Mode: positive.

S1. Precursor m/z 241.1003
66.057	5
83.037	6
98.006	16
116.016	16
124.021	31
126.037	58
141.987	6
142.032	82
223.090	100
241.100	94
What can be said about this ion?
Best ion formula, uncertain: C11H17N2O2S+. Eluted at 2.6 min.
Peak assignments: 241.100: C11H17N2O2S+ precursor | 223.090: C11H15N2OS+ (loss of H2O) | 142.032: C6H8NOS+ (loss of C5H9NO) | 126.037: C6H8NS+ | 124.021: C6H6NS+ | 116.016: C4H6NOS+ | 98.006: C4H4NS+

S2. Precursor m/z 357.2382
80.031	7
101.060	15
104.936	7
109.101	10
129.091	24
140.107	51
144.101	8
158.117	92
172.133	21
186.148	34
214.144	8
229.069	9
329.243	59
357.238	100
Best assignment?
Ion formula C18H33N2O5+; adduct and structure open. Eluted at 2.6 min.
Peak assignments: 357.238: C18H33N2O5+ precursor | 329.243: C17H33N2O4+ (loss of CO) | 214.144: C11H20NO3+ | 186.148: C10H20NO2+ | 172.133: C9H18NO2+ | 158.117: C8H16NO2+ | 144.101: C7H14NO2+ | 140.107: C8H14NO+ | 129.091: C7H13O2+ | 109.101: C8H13+ | 101.060: C5H9O2+

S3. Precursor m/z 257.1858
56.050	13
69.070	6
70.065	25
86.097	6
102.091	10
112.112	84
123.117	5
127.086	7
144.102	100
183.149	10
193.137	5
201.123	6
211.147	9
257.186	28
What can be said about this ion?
Ion formula C13H25N2O3+; adduct and structure open. Likely class: Carboxylic acids and derivatives. Eluted at 2.7 min.
Peak assignments: 257.186: C13H25N2O3+ precursor | 201.123: C9H17N2O3+ (loss of C4H8) | 183.149: C10H19N2O+ (loss of C3H6O2) | 144.102: C7H14NO2+ | 127.086: C6H11N2O+ | 123.117: C9H15+ | 112.112: C7H14N+ | 102.091: C5H12NO+ | 86.097: C5H12N+ | 70.065: C4H8N+ | 69.070: C5H9+ | 56.050: C3H6N+

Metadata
Source given for the study: environmental samples
Mass spectrometer: Q Exactive
Study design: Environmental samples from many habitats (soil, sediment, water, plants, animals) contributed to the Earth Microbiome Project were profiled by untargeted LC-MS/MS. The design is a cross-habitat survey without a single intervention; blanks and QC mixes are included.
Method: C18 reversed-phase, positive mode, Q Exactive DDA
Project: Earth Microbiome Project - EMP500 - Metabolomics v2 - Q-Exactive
